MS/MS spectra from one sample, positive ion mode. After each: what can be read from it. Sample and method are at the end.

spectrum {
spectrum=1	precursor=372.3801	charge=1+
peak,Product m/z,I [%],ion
1,106.0856,1,
2,129.0901,1,
3,270.2772,1,
4,283.2613,6,
5,298.3085,13,C19H40NO+ (loss of C4H10O)
6,316.3188,100,C19H42NO2+ (loss of C4H8)
7,372.3805,66,precursor
}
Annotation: Ion formula C23H50NO2+; adduct and structure open. tR 1655 s.

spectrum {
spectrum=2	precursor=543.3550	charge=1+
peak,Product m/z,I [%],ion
1,225.0657,2,
2,281.1280,2,
3,319.1071,1,
4,375.1690,19,C21H28O4P+ (loss of C12H24)
5,413.2206,1,
6,431.2312,100,C25H36O4P+ (loss of C8H16)
7,469.2860,2,
8,487.2934,36,C29H44O4P+ (loss of C4H8)
9,543.3553,4,precursor
}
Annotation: C33H52O4P+; most likely C33H51O4P as [M+H]+. No structure assigned. tR 1657 s.

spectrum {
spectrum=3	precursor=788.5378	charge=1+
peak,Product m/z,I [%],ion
1,95.0848,7,C7H11+
2,97.1004,3,
3,109.1002,4,C8H13+
4,123.1158,4,
5,163.1104,5,C11H15O+
6,184.0718,100,
7,185.0754,3,
8,219.1724,19,C15H23O+
9,220.1756,5,
10,263.2347,3,
11,265.2500,3,
12,341.3026,3,
13,350.2664,3,
14,603.5297,56,C39H71O4+ (loss of C3H8NO6P)
}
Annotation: Lipid: PS 36:2 (C42H78NO10P, [M+H]+). tR 1662 s.

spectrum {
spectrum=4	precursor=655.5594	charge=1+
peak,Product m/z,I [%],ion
1,91.0537,49,C7H7+
2,93.0693,44,C7H9+
3,95.0849,100,C7H11+
4,97.1005,37,C7H13+
5,105.0691,56,C8H9+
6,107.0848,26,C8H11+
7,109.1004,58,C8H13+
8,119.0847,62,C9H11+
9,121.1003,27,C9H13+
10,123.1160,32,C9H15+
11,131.0846,32,C10H11+
12,133.1002,49,C10H13+
13,203.1777,26,C15H23+
14,655.5613,67,precursor
}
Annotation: C43H75O4+; most likely C43H76O5 as [M+H-H2O]+. No structure assigned. tR 1673 s.

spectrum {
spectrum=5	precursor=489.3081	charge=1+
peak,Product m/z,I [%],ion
1,265.0601,2,
2,321.1226,27,C17H22O4P+ (loss of C12H24)
3,377.1846,100,C21H30O4P+ (loss of C8H16)
4,433.2463,18,C25H38O4P+ (loss of C4H8)
5,489.3082,1,precursor
}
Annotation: C29H46O4P+; most likely C29H45O4P as [M+H]+. No structure assigned. tR 1675 s.
Ranked candidates for C29H45O4P [M+H]+: 20% bis(2,4-ditert-butylphenyl) methyl phosphate, COP(=O)(Oc1ccc(C(C)(C)C)cc1C(C)(C)C)Oc1ccc(C(C)(C)C)cc1C(C)(C)C | 80% other

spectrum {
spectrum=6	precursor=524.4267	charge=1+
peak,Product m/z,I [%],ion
1,104.1063,3,C5H14NO+
2,109.1003,1,
3,184.0721,9,C9H12O4+•
4,195.1366,6,C12H19O2+
5,270.2772,53,C17H36NO+
6,281.1729,3,C16H25O4+
7,284.2926,5,C18H38NO+
8,288.2877,1,
9,324.2151,1,
10,342.2257,2,C18H32NO5+ (loss of C13H26)
11,485.3933,2,
12,486.3954,3,
13,506.4169,15,C31H56NO4+ (loss of H2O)
14,524.4257,100,precursor
}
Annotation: Ion formula probably C31H58NO5+. tR 1690 s.

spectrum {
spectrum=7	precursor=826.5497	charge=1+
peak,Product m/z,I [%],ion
1,91.0535,11,C7H7+
2,93.0692,7,C7H9+
3,95.0849,20,C7H11+
4,97.1007,6,C7H13+
5,102.0541,21,C4H8NO2+
6,105.0690,10,C8H9+
7,109.1003,11,C8H13+
8,117.0694,6,C9H9+
9,119.0846,12,C9H11+
10,131.0848,7,C10H11+
11,133.0999,11,C10H13+
12,184.0718,100,C5H15NO4P+
13,203.1772,7,C15H23+
14,341.3018,40,C21H41O3+
}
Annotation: [M+H]+ of PS 39:4, C45H80NO10P. tR 1711 s.

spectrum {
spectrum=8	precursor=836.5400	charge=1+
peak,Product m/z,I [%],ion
1,91.0536,14,C7H7+
2,93.0692,9,C7H9+
3,95.0848,16,C7H11+
4,105.0690,9,C8H9+
5,109.1004,7,C8H13+
6,117.0691,7,C9H9+
7,119.0846,7,C9H11+
8,120.9650,7,
9,131.0845,10,C10H11+
10,133.1003,6,C10H13+
11,184.0719,100,C5H15NO4P+
12,185.0756,6,
13,207.9965,14,
14,341.3022,11,C21H41O3+
}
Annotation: [M+H]+ of PS 40:6, C46H78NO10P. tR 1716 s.

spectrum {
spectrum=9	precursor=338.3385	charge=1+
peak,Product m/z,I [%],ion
1,95.0850,17,C7H11+
2,97.1006,26,C7H13+
3,109.1004,15,C8H13+
4,111.1161,19,C8H15+
5,114.0906,16,C6H12NO+
6,121.1003,13,C9H13+
7,123.1161,12,C9H15+
8,128.1061,13,C7H14NO+
9,135.1158,19,C10H15+
10,149.1314,17,C11H17+ (loss of C11H27NO)
11,163.1470,11,C12H19+ (loss of C10H25NO)
12,303.3025,43,C22H39+ (loss of H2O + NH3)
13,321.3129,43,C22H41O+ (loss of NH3)
14,338.3392,100,precursor
}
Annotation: C22H44NO+; most likely C22H43NO as [M+H]+. No structure assigned. Likely class: Fatty Acyls. tR 1727 s.

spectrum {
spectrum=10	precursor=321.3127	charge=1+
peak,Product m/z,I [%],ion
1,95.0849,37,C7H11+
2,97.0642,7,C6H9O+
3,97.1005,41,C7H13+
4,109.1004,29,C8H13+
5,111.0797,9,C7H11O+
6,111.1160,23,C8H15+
7,121.1003,15,C9H13+
8,123.1160,17,C9H15+ (loss of C13H26O)
9,135.1158,19,C10H15+ (loss of C12H26O)
10,137.1314,8,C10H17+ (loss of C12H24O)
11,149.1314,12,C11H17+ (loss of C11H24O)
12,163.1469,7,C12H19+ (loss of C10H22O)
13,303.3024,31,C22H39+ (loss of H2O)
14,321.3126,100,precursor
}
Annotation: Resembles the [M+H-H2O]+ spectrum of Lactobacillic acid (CCCCCCC1CC1CCCCCCCCCC(=O)O, m/z 279.2682); the precursor differs by +C3H6. Ion formula C22H41O+. tR 1739 s.

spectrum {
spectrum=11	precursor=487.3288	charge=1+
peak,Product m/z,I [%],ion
1,270.2768,2,
2,319.1432,12,C18H24O3P+ (loss of C12H24)
3,375.2049,100,C22H32O3P+ (loss of C8H16)
4,431.2674,27,C26H40O3P+ (loss of C4H8)
5,487.3300,3,precursor
}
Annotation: C30H48O3P+; most likely C30H47O3P as [M+H]+. No structure assigned. Likely class: Benzene and substituted derivatives. tR 1746 s.
Ranked candidates for C30H47O3P [M+H]+: 8% CCP(=O)(Oc1ccc(C(C)(C)C)cc1C(C)(C)C)Oc1ccc(C(C)(C)C)cc1C(C)(C)C (in silico) | 6% bis(2,4-ditert-butyl-6-methylphenyl) hydrogen phosphite, Cc1cc(C(C)(C)C)cc(C(C)(C)C)c1OP(O)Oc1c(C)cc(C(C)(C)C)cc1C(C)(C)C | 4% bis(2,4-ditert-butylphenyl) ethyl phosphite, CCOP(Oc1ccc(C(C)(C)C)cc1C(C)(C)C)Oc1ccc(C(C)(C)C)cc1C(C)(C)C | 4% bis(2,6-ditert-butyl-4-methylphenyl) hydrogen phosphite, Cc1cc(C(C)(C)C)c(OP(O)Oc2c(C(C)(C)C)cc(C)cc2C(C)(C)C)c(C(C)(C)C)c1 | 78% other

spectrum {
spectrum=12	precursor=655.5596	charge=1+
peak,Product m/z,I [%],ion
1,91.0536,77,C7H7+
2,93.0693,48,C7H9+
3,95.0849,100,C7H11+
4,97.1005,23,C7H13+
5,105.0691,58,C8H9+
6,107.0847,28,C8H11+
7,109.1004,57,C8H13+
8,117.0689,23,C9H9+
9,119.0846,70,C9H11+
10,121.1002,25,C9H13+
11,131.0845,34,C10H11+
12,133.1001,44,C10H13+
13,487.1897,23,
14,543.2522,34,
}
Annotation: C43H75O4+; most likely C43H76O5 as [M+H-H2O]+. No structure assigned. Likely class: Glycerolipids. tR 1748 s.

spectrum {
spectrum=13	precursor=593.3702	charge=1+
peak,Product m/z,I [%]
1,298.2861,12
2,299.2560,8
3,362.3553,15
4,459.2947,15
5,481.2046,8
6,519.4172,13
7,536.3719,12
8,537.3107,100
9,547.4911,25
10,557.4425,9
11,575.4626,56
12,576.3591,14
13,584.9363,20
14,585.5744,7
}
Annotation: Unassigned. tR 1758 s.

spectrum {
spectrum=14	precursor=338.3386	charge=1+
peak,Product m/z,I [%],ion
1,95.0849,15,C7H11+
2,97.1006,25,C7H13+
3,109.1005,15,C8H13+
4,111.1161,15,C8H15+
5,114.0906,14,C6H12NO+
6,121.1003,12,C9H13+
7,123.1160,11,C9H15+
8,128.1061,13,C7H14NO+
9,135.1158,20,C10H15+
10,149.1313,19,C11H17+ (loss of C11H27NO)
11,163.1470,12,C12H19+ (loss of C10H25NO)
12,303.3023,45,C22H39+ (loss of H2O + NH3)
13,321.3126,44,C22H41O+ (loss of NH3)
14,338.3391,100,precursor
}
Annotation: C22H44NO+; most likely C22H43NO as [M+H]+. No structure assigned. Likely class: Fatty Acyls. tR 1789 s.

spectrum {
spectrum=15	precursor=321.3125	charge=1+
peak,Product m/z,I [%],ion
1,95.0849,11,C7H11+
2,97.1005,14,C7H13+
3,109.1004,11,C8H13+
4,111.0797,3,C7H11O+
5,111.1160,10,C8H15+
6,121.1003,5,C9H13+
7,123.1160,7,C9H15+ (loss of C13H26O)
8,125.1315,3,C9H17+ (loss of C13H24O)
9,135.1157,7,C10H15+ (loss of C12H26O)
10,137.1314,4,C10H17+ (loss of C12H24O)
11,149.1313,6,C11H17+ (loss of C11H24O)
12,163.1469,3,C12H19+ (loss of C10H22O)
13,303.3024,23,C22H39+ (loss of H2O)
14,321.3125,100,precursor
}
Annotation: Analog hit: Lactobacillic acid | CCCCCCC1CC1CCCCCCCCCC(=O)O | [M+H-H2O]+ | delta +42.0470 | +C3H6. Ion formula C22H41O+. tR 1801 s.

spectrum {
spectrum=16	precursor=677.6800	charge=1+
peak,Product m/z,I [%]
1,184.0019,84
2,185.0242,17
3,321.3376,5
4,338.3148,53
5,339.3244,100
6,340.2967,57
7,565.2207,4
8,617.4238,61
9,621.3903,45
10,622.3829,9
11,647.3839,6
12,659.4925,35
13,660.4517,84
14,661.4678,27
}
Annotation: Not annotated. tR 1813 s.

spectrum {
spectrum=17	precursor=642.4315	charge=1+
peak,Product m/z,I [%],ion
1,91.0536,100,C7H7+
2,95.0485,3,
3,95.0848,2,
4,97.0276,2,
5,105.0328,15,C7H5O+
6,105.0692,2,
7,109.1005,2,
8,111.0432,17,C6H7O2+
9,129.0536,24,C6H9O3+
10,171.0790,3,
11,201.0891,3,
12,251.0895,2,
13,267.2672,3,
14,413.3227,8,C24H45O5+
}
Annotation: C38H60NO7+; most likely C38H56O7 as [M+NH4]+. No structure assigned. tR 1825 s.
Ranked candidates for C38H56O7 [M+NH4]+: 12% CCCCCCCCCCCCCCCCCC(=O)OCC(O)C1OC(c2ccccc2)OC2COC(c3ccccc3)OC21 | 4% CC(C)CCCCCCCCCCCCCCC(=O)OCC(O)C1OC(c2ccccc2)OC2COC(c3ccccc3)OC21 | 84% other

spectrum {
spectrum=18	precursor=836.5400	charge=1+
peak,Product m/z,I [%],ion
1,91.0536,3,
2,95.0849,5,C7H11+
3,105.0689,3,
4,109.1003,3,
5,119.0847,3,
6,120.9650,3,
7,131.0846,3,
8,184.0719,100,C5H15NO4P+
9,185.0756,5,
10,207.9965,13,
11,341.3018,6,C21H41O3+
12,651.5292,23,
13,748.4865,4,C42H71NO8P+ (loss of C4H8O2)
14,749.4911,3,
}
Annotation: [M+H]+ of PS 40:6, C46H78NO10P. tR 1829 s.

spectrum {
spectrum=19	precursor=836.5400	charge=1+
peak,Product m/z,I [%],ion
1,91.0537,3,
2,93.0692,3,
3,95.0849,5,C7H11+
4,109.1003,3,
5,119.0845,3,
6,131.0846,3,
7,145.0999,3,
8,184.0719,100,C5H15NO4P+
9,185.0754,6,
10,207.9964,12,
11,341.3017,6,C21H41O3+
12,651.5294,21,
13,748.4891,3,
14,749.4905,3,
}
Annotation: C46H79NO10P+; most likely C46H78NO10P as [M+H]+. No structure assigned. Likely class: Glycerophospholipids. tR 1890 s.

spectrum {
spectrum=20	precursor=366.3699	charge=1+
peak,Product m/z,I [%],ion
1,95.0849,49,C7H11+
2,97.1005,77,C7H13+
3,109.1003,45,C8H13+
4,111.1160,43,C8H15+
5,114.0905,43,C6H12NO+
6,121.1002,39,C9H13+
7,123.1159,29,C9H15+
8,128.1060,33,C7H14NO+
9,135.1157,54,C10H15+
10,149.1312,48,C11H17+
11,163.1469,31,C12H19+
12,331.3331,71,C24H43+ (loss of H2O + NH3)
13,349.3434,50,C24H45O+ (loss of NH3)
14,366.3698,100,precursor
}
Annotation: C24H48NO+; most likely C24H47NO as [M+H]+. No structure assigned. Likely class: Fatty Acyls. tR 2005 s.

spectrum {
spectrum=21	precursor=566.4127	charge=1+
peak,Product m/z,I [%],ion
1,95.0849,7,C7H11+
2,97.1006,4,C7H13+
3,104.1062,94,C5H14NO+
4,109.1004,6,C8H13+
5,123.1157,3,
6,124.9990,6,C2H6O4P+
7,155.0090,6,C3H8O5P+
8,184.0718,29,C5H15NO4P+
9,270.2765,4,C17H36NO+
10,298.3087,13,C19H40NO+
11,316.3179,5,C19H42NO2+
12,394.4011,13,C26H52NO+ (loss of C3H9O6P)
13,425.3950,100,C27H53O3+ (loss of C2H8NO4P)
14,548.4635,5,
}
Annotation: Ion formula C29H61NO7P+; adduct and structure open. Likely class: Glycerophospholipids. tR 2048 s.

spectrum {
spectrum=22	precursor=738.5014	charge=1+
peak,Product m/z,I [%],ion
1,91.0536,3,
2,95.0849,6,C7H11+
3,109.1003,3,
4,119.0847,5,C9H11+
5,121.1002,6,C9H13+
6,133.1001,4,
7,135.1157,5,C10H15+
8,184.0719,100,C5H15NO4P+
9,203.1777,6,C15H23+
10,237.2194,5,C16H29O+
11,311.2555,42,C19H35O3+
12,330.2766,3,
13,365.2658,3,
14,597.4832,34,C39H65O4+ (loss of C2H8NO4P)
}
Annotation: Ion formula C41H73NO8P+; adduct and structure open. tR 2089 s.

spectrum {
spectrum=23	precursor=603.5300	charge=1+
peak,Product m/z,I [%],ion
1,93.0692,21,C7H9+
2,95.0848,100,C7H11+
3,97.1005,43,C7H13+
4,107.0846,21,C8H11+
5,109.1003,65,C8H13+
6,111.1159,20,C8H15+
7,121.1002,46,C9H13+
8,123.1159,36,C9H15+
9,135.1156,46,C10H15+
10,137.1312,16,C10H17+
11,149.1312,20,C11H17+
12,247.2399,12,C18H31+
13,265.2505,25,C18H33O+
14,603.5281,75,precursor
}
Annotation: C39H71O4+; most likely C39H72O5 as [M+H-H2O]+. No structure assigned. Likely class: Glycerolipids. tR 2186 s.

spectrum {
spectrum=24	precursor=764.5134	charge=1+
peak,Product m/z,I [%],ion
1,91.0536,11,C7H7+
2,93.0693,9,C7H9+
3,95.0850,14,C7H11+
4,97.1006,5,C7H13+
5,105.0692,7,C8H9+
6,107.0848,6,C8H11+
7,109.1004,8,C8H13+
8,117.0692,7,C9H9+
9,119.0847,8,C9H11+
10,121.1004,9,C9H13+
11,131.0846,9,C10H11+
12,135.1159,6,C10H15+
13,184.0721,100,C5H15NO4P+
14,339.2870,18,C21H39O3+
}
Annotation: Ion formula C43H75NO8P+; adduct and structure open. Likely class: Glycerophospholipids. tR 2206 s.

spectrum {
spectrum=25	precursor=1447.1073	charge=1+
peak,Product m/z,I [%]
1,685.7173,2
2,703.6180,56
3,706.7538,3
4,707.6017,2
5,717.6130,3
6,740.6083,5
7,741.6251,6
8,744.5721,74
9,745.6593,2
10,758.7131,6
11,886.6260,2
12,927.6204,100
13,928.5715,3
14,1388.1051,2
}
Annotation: Unknown. tR 2213 s.

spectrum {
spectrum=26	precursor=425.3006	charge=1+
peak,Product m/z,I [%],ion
1,111.0796,85,C7H11O+
2,149.0948,14,C10H13O+
3,161.0949,12,C11H13O+
4,165.0897,26,C10H13O2+
5,175.1467,54,C13H19+
6,203.1414,41,C14H19O+
7,204.1492,33,C14H20O+•
8,205.1569,12,C14H21O+
9,233.1517,13,C15H21O2+ (loss of C13H20O)
10,257.1151,24,C16H17O3+ (loss of C12H24)
11,368.2314,37,C24H32O3+•
12,369.2393,100,C24H33O3+ (loss of C4H8)
13,397.3071,13,C27H41O2+ (loss of CO)
14,425.3011,32,precursor
}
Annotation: The ion is best explained as C28H41O3+. tR 2248 s.

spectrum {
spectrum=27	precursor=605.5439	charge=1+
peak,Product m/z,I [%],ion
1,95.0850,95,C7H11+
2,97.1006,52,C7H13+
3,107.0848,12,C8H11+
4,109.1004,70,C8H13+
5,111.1161,29,C8H15+
6,121.1003,40,C9H13+
7,123.1160,35,C9H15+
8,135.1158,39,C10H15+
9,137.1315,16,C10H17+
10,149.1313,21,C11H17+
11,247.2398,13,C18H31+
12,265.2506,29,C18H33O+
13,493.2859,16,
14,605.5458,100,precursor
}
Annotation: C39H73O4+; most likely C39H74O5 as [M+H-H2O]+. No structure assigned. Likely class: Glycerolipids. tR 2292 s.

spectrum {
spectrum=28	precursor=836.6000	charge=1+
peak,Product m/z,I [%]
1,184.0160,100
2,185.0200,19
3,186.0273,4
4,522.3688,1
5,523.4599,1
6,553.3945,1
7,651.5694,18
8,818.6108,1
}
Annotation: Unknown. tR 2335 s.

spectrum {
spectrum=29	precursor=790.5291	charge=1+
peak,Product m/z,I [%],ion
1,91.0537,14,C7H7+
2,93.0693,14,C7H9+
3,95.0849,22,C7H11+
4,105.0691,12,C8H9+
5,109.1005,13,C8H13+
6,119.0847,12,C9H11+
7,121.1003,16,C9H13+
8,131.0846,15,C10H11+
9,135.1159,13,C10H15+
10,184.0721,91,C5H15NO4P+
11,265.2509,14,C18H33O+
12,339.2873,13,C21H39O3+
13,605.5450,9,C39H73O4+ (loss of C6H4NO4P)
14,649.5144,100,C43H69O4+ (loss of C2H8NO4P)
}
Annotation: Ion formula C45H77NO8P+; adduct and structure open. Likely class: Glycerophospholipids. tR 2345 s.

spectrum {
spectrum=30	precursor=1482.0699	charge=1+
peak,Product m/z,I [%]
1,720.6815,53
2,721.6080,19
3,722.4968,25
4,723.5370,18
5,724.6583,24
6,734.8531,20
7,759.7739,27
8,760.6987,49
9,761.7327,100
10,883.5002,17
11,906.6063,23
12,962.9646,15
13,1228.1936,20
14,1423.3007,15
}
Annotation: No confident match or formula. tR 2352 s.

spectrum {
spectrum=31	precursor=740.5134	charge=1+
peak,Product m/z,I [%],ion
1,91.0536,3,
2,95.0849,6,C7H11+
3,105.0691,3,
4,109.1004,4,
5,119.0847,5,C9H11+
6,123.1159,3,
7,133.1002,4,
8,184.0720,100,C5H15NO4P+
9,203.1778,6,C15H23+
10,239.2351,4,
11,313.2714,46,C19H37O3+
12,330.2765,3,
13,367.2820,3,
14,599.4992,31,C39H67O4+ (loss of C2H8NO4P)
}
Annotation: Ion formula C41H75NO8P+; adduct and structure open. Likely class: Glycerophospholipids. tR 2360 s.

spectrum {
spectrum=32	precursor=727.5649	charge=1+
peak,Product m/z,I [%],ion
1,146.9805,38,C2H5NaO4P+
2,522.5204,10,C34H68NO2+
3,544.5022,100,
4,668.4936,31,C36H72NNaO6P+ (loss of C3H9N)
5,727.5651,1,precursor
}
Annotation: C39H81N2NaO6P+; most likely C39H81N2O6P as [M+Na]+. No structure assigned. Likely class: Sphingolipids. tR 2364 s.

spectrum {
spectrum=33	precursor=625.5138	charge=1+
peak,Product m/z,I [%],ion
1,91.0536,38,C7H7+
2,93.0692,37,C7H9+
3,95.0849,74,C7H11+
4,97.1005,29,C7H13+
5,105.0691,32,C8H9+
6,107.0847,28,C8H11+
7,109.1003,43,C8H13+
8,119.0846,50,C9H11+
9,121.1002,47,C9H13+
10,131.0845,23,C10H11+
11,133.1001,34,C10H13+
12,135.1157,38,C10H15+
13,203.1777,23,C15H23+
14,339.2867,100,C21H39O3+
}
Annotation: C41H69O4+; most likely C41H70O5 as [M+H-H2O]+. No structure assigned. tR 2395 s.

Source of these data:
Organism: Homo sapiens
Acquired on: LTQ Orbitrap Velos
Preparation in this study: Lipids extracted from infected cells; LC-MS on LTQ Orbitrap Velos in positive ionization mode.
Strain: 2B4
Time: 12 h post-infection
Dose: MOI 5
Treatment: icSARS-CoV delta ORF6 mutant infection
Material: cells
Method: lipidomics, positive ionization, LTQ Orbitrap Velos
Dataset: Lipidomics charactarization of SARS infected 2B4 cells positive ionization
Keywords: proteomics
